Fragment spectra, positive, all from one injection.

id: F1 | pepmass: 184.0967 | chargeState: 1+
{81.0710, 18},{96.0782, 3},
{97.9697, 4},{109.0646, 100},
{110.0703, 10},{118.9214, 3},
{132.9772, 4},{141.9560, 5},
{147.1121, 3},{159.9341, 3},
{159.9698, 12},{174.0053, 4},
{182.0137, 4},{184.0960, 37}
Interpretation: Ion formula C9H14NO3+; adduct and structure open. Estimated probability 0.99. Elutes at 3.5 min.
Peak formulas, by exact mass: 81.0710 C6H9+; 109.0646 C7H9O+ (C2H5NO2 lost); 184.0960 precursor

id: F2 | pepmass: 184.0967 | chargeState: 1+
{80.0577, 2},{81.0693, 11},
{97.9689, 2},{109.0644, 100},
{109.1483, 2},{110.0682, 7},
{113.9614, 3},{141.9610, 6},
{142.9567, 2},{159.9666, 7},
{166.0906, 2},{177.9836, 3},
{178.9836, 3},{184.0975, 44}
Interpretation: Ion formula C9H14NO3+; adduct and structure open. Estimated probability 0.99. Elutes at 3.5 min.
Peak formulas, by exact mass: 81.0693 C6H9+; 109.0644 C7H9O+ (C2H5NO2 lost); 184.0975 precursor

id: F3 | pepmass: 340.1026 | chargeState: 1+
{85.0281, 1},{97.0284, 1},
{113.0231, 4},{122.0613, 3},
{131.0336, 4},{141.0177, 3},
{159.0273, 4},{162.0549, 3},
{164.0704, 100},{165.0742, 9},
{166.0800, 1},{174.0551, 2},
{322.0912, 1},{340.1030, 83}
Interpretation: Ion C15H18NO8+, likely [M+H]+ of C15H17NO8; structure open. Estimated probability 0.97. Elutes at 3.6 min.
Possible structures for C15H17NO8 [M+H]+ (probability): 0.29 O=C1CCc2cc(OC3OC(C(=O)O)C(O)C(O)C3O)ccc2N1; 0.04 C=CC(=O)Nc1ccc(OC2OC(C(=O)O)C(O)C(O)C2O)cc1; 0.04 5-Hydroxy-6-methoxyindole glucuronide, COc1cc2[nH]ccc2cc1OC1OC(C(=O)O)C(O)C(O)C1O; 0.63 something else
Peak formulas, by exact mass: 113.0231 C5H5O3+; 164.0704 C9H10NO2+; 340.1030 precursor

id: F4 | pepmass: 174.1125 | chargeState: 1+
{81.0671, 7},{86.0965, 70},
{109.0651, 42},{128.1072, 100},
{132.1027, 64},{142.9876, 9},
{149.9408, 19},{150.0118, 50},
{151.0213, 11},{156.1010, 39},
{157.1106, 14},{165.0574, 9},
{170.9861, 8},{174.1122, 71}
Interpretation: Ion C8H16NO3+, likely [M+H]+ of C8H15NO3; structure open. Estimated probability 0.95. Elutes at 3.6 min.
Possible structures for C8H15NO3 [M+H]+ (probability): 0.18 N-acetyl-l-leucine, CC(=O)NC(CC(C)C)C(=O)O; 0.13 N-Acetyl-allo-isoleucine, CCC(C)C(NC(C)=O)C(=O)O; 0.06 N-acetyl-d-norleucine, CCCCC(NC(C)=O)C(=O)O; 0.63 something else
Peak formulas, by exact mass: 86.0965 C5H12N+ (C3H4O3 lost); 109.0651 C7H9O+ (CH7NO2 lost); 128.1072 C7H14NO+ (CH2O2 lost); 132.1027 C6H14NO2+ (C2H2O lost); 156.1010 C8H14NO2+ (H2O lost); 174.1122 precursor

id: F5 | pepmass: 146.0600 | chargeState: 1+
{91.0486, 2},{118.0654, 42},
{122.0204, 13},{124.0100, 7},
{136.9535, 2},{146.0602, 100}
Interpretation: Ion formula C9H8NO+; adduct and structure open. Estimated probability 1.00. Elutes at 4.1 min.
Peak formulas, by exact mass: 118.0654 C8H8N+ (CO lost); 146.0602 precursor

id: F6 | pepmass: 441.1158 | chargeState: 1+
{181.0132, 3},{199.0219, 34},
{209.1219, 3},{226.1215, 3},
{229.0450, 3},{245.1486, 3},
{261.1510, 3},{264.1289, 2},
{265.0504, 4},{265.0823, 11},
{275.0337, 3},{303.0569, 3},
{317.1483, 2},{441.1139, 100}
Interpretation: Ion formula C21H22NaO9+; adduct and structure open. Estimated probability 0.90. Elutes at 4.5 min.
Peak formulas, by exact mass: 181.0132 C8H5O5+; 199.0219 C6H8NaO6+; 265.0504 C16H9O4+; 265.0823 C15H14NaO3+; 275.0337 C15H8NaO4+; 441.1139 precursor

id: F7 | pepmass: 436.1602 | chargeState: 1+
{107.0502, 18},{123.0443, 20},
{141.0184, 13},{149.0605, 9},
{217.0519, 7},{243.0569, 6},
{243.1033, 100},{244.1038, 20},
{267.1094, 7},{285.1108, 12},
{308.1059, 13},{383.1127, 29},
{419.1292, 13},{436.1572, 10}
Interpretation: Ion C21H26NO9+, likely [M+NH4]+ of C21H22O9; structure open. Estimated probability 0.97. Elutes at 4.5 min.
Possible structures for C21H22O9 [M+NH4]+ (probability): 0.15 Equol 7-O-glucuronide, O=C(O)C1OC(Oc2ccc3c(c2)OCC(c2ccc(O)cc2)C3)C(O)C(O)C1O; 0.85 something else
Peak formulas, by exact mass: 107.0502 C7H7O+; 123.0443 C7H7O2+; 141.0184 C6H5O4+; 149.0605 C9H9O2+; 243.1033 C15H15O3+; 285.1108 C17H17O4+; 383.1127 C21H19O7+ (2 H2O + NH3 lost); 436.1572 precursor

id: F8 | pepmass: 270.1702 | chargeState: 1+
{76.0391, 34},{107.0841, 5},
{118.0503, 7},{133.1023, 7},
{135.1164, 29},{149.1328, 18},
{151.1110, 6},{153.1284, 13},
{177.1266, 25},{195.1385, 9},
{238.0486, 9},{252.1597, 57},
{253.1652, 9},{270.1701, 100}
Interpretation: Ion C14H24NO4+, likely [M+H]+ of C14H23NO4; structure open. Estimated probability 0.86. Elutes at 4.5 min.
Peak formulas, by exact mass: 76.0391 C2H6NO2+; 118.0503 C4H8NO3+; 133.1023 C10H13+; 135.1164 C10H15+; 149.1328 C11H17+; 151.1110 C10H15O+; 153.1284 C10H17O+; 177.1266 C12H17O+ (C2H7NO3 lost); 195.1385 C12H19O2+ (C2H5NO2 lost); 252.1597 C14H22NO3+ (H2O lost); 270.1701 precursor

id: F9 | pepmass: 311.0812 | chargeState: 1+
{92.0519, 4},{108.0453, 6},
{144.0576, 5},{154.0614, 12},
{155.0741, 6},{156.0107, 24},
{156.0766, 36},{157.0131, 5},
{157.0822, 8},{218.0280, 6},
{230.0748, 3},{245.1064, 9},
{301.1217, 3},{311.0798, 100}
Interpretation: Level 3: C12H14N4O4S | [M+H]+ | Sulfadimethoxine or isomer | COc1cc(NS(=O)(=O)c2ccc(N)cc2)nc(OC)n1 Alternative with the same formula: Sulfadoxine (COc1ncnc(NS(=O)(=O)c2ccc(N)cc2)c1OC). Elutes at 4.8 min.
Peak formulas, by exact mass: 92.0519 C3H10NS+; 108.0453 C6H6NO+; 154.0614 C6H8N3O2+; 156.0107 C6H6NO2S+; 156.0766 C6H10N3O2+; 218.0280 C11H8NO2S+ (CH7N3O2 lost); 311.0798 precursor

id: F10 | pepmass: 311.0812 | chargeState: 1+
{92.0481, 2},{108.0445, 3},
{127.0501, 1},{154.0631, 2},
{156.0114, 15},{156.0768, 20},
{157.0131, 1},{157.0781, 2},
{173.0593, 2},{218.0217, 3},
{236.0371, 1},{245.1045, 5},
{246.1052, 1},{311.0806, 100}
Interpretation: Putatively Sulfadimethoxine (C12H14N4O4S, [M+H]+): COc1cc(NS(=O)(=O)c2ccc(N)cc2)nc(OC)n1 Could also be Sulfadoxine (COc1ncnc(NS(=O)(=O)c2ccc(N)cc2)c1OC). Elutes at 4.8 min.
Peak formulas, by exact mass: 108.0445 C6H6NO+; 127.0501 C5H7N2O2+; 156.0114 C6H6NO2S+; 156.0768 C6H10N3O2+; 218.0217 C6H8N3O4S+ (C6H7N lost); 236.0371 C11H10NO3S+ (CH5N3O lost); 245.1045 C12H13N4O2+ (H2O2S lost); 311.0806 precursor

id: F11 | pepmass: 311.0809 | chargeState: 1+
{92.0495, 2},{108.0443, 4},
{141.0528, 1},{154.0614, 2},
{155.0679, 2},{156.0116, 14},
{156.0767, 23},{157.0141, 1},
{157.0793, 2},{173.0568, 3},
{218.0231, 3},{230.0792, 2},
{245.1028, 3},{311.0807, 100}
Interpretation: Sulfadimethoxine, COc1cc(NS(=O)(=O)c2ccc(N)cc2)nc(OC)n1 or a close isomer (C12H14N4O4S, [M+H]+). Estimated probability 1.00. Elutes at 4.8 min.
Possible structures for C12H14N4O4S [M+H]+ (probability): 0.40 Sulfadimethoxine, COc1cc(NS(=O)(=O)c2ccc(N)cc2)nc(OC)n1; 0.09 sulphamoprine, COc1cc(OC)nc(NS(=O)(=O)c2ccc(N)cc2)n1; 0.05 Sulfadoxine, COc1ncnc(NS(=O)(=O)c2ccc(N)cc2)c1OC; 0.46 something else
Peak formulas, by exact mass: 92.0495 C6H6N+; 108.0443 C6H6NO+; 154.0614 C6H8N3O2+; 156.0116 C6H6NO2S+; 156.0767 C6H10N3O2+; 173.0568 C6H9N2O4+; 218.0231 C6H8N3O4S+ (C6H7N lost); 245.1028 C12H13N4O2+ (H2O2S lost); 311.0807 precursor

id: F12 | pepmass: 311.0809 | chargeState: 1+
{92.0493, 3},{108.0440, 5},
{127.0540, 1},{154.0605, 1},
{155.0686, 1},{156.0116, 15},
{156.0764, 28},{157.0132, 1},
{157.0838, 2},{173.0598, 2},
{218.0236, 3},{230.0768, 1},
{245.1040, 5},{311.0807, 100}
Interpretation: Neutral formula C12H14N4O4S ([M+H]+); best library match Sulfadimethoxine, SMILES COc1cc(NS(=O)(=O)c2ccc(N)cc2)nc(OC)n1. Ambiguous: Sulfadoxine (COc1ncnc(NS(=O)(=O)c2ccc(N)cc2)c1OC) fits too. Elutes at 4.8 min.
Peak formulas, by exact mass: 92.0493 C6H6N+; 108.0440 C6H6NO+; 127.0540 C10H7+; 154.0605 C6H8N3O2+; 156.0116 C6H6NO2S+; 156.0764 C6H10N3O2+; 218.0236 C6H8N3O4S+ (C6H7N lost); 245.1040 C12H13N4O2+ (H2O2S lost); 311.0807 precursor

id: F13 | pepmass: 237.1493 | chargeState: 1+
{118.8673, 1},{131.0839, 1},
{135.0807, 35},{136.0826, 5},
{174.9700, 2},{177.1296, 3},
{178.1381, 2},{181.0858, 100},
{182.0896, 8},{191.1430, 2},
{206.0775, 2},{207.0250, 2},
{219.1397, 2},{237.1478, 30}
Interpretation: Ion formula C14H21O3+; adduct and structure open. Estimated probability 1.00. Elutes at 5.3 min.
Peak formulas, by exact mass: 135.0807 C9H11O+; 181.0858 C10H13O3+ (C4H8 lost); 237.1478 precursor

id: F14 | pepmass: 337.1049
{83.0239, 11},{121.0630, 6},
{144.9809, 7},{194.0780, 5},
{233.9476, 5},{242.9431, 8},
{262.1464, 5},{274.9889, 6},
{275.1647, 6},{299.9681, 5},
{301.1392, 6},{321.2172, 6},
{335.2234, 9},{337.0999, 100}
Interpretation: Unassigned. Elutes at 5.8 min.

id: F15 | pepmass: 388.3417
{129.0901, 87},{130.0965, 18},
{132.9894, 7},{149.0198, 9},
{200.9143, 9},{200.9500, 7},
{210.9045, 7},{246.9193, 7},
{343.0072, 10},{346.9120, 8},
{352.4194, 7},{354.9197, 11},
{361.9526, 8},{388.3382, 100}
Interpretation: Unknown. Elutes at 8.3 min.

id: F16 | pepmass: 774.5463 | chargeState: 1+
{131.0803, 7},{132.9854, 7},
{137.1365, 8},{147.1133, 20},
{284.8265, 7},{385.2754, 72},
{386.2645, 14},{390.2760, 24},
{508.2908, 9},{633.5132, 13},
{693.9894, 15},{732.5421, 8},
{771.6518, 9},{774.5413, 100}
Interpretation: Ion formula C45H77NO7P+; adduct and structure open. Estimated probability 0.95. Elutes at 11.3 min.
Peak formulas, by exact mass: 385.2754 C25H37O3+; 386.2645 C17H41NO6P+; 774.5413 precursor

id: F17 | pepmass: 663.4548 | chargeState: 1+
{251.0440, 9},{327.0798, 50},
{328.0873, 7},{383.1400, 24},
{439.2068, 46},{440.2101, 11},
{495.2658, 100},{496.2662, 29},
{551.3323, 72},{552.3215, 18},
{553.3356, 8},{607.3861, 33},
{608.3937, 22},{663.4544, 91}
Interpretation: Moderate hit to Tris(2,4-di-tert-butylphenyl)phosphate, c1cc(C(C)(C)C)cc(C(C)(C)C)c1OP(=O)(Oc1ccc(C(C)(C)C)cc1C(C)(C)C)Oc1ccc(C(C)(C)C)cc1C(C)(C)C; C42H63O4P as [M+H]+. The formula is firmer than the structure. Elutes at 12.2 min.
Peak formulas, by exact mass: 383.1400 C22H24O4P+; 439.2068 C26H32O4P+; 495.2658 C30H40O4P+; 551.3323 C34H48O4P+; 663.4544 precursor

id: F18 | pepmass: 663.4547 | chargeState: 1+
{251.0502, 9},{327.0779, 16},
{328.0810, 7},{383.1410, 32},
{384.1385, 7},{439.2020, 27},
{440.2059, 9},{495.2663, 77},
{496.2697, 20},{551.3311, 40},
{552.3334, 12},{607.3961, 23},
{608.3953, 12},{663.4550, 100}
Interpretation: [M+H]+ of C42H63O4P. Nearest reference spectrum Tris(2,4-di-tert-butylphenyl)phosphate, CC(C)(C)c1ccc(OP(=O)(Oc2ccc(C(C)(C)C)cc2C(C)(C)C)Oc2ccc(C(C)(C)C)cc2C(C)(C)C)c(C(C)(C)C)c1; the fit is partial, so an isomer is as likely. Elutes at 12.2 min.
Peak formulas, by exact mass: 383.1410 C22H24O4P+; 439.2020 C26H32O4P+; 495.2663 C30H40O4P+; 551.3311 C34H48O4P+; 607.3961 C38H56O4P+ (C4H8 lost); 663.4550 precursor

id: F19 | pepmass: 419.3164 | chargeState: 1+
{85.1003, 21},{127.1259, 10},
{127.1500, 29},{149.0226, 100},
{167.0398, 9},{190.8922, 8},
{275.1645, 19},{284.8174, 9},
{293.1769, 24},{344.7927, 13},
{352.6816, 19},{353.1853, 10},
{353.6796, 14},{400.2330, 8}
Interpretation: Ion formula C26H43O4+; adduct and structure open. Estimated probability 0.98. Elutes at 12.3 min.
Peak formulas, by exact mass: 85.1003 C6H13+; 149.0226 C8H5O3+; 275.1645 C17H23O3+; 293.1769 C17H25O4+

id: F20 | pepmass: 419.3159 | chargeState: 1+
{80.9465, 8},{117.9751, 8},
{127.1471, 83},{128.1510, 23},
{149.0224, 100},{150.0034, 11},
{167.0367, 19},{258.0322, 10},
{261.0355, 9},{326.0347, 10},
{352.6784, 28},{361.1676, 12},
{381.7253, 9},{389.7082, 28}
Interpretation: Ion formula C26H43O4+; adduct and structure open. Estimated probability 0.97. Elutes at 12.3 min.
Possible structures for C26H42O4 [M+H]+ (probability): 0.25 Diisononyl phthalate, CC(C)CCCCCCOC(=O)c1ccccc1C(=O)OCCCCCCC(C)C; 0.05 bis(4,5-dimethylheptyl) benzene-1,2-dicarboxylate, CCC(C)C(C)CCCOC(=O)c1ccccc1C(=O)OCCCC(C)C(C)CC; 0.04 bis(3,4,4-trimethylhexyl) benzene-1,2-dicarboxylate, CCC(C)(C)C(C)CCOC(=O)c1ccccc1C(=O)OCCC(C)C(C)(C)CC; 0.04 bis(4,5,5-trimethylhexyl) benzene-1,2-dicarboxylate, CC(CCCOC(=O)c1ccccc1C(=O)OCCCC(C)C(C)(C)C)C(C)(C)C; 0.04 Octyl decyl phthalate, CCCCCCCCCCOC(=O)c1ccccc1C(=O)OCCCCCCCC; 0.58 something else
Peak formulas, by exact mass: 127.1471 C9H19+; 149.0224 C8H5O3+

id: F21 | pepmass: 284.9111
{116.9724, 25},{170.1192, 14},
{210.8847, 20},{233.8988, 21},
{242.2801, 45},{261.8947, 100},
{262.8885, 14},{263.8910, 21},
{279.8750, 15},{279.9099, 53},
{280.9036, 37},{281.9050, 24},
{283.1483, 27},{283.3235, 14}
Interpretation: No confident match or formula. Elutes at 12.7 min.

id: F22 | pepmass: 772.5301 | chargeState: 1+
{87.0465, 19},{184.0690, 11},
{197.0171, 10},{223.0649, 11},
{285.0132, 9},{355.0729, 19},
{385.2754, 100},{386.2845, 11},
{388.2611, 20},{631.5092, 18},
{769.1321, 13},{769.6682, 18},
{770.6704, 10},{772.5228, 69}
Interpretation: Ion formula C45H75NO7P+; adduct and structure open. Class: Glycerophospholipids. Estimated probability 0.92. Elutes at 12.8 min.
Peak formulas, by exact mass: 385.2754 C25H37O3+; 631.5092 C43H67O3+; 772.5228 precursor

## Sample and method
Species: Mus musculus
Instrument: Bruker impact HD (Q-TOF)
Preparation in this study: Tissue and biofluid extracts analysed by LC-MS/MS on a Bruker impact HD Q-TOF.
Material: urine
Treatment: poly(I:C) (maternal immune stimulation)
Time: embryonic day 17.5
Data set: Maternal and fetal metabolites during MIA (mouse) E17.5
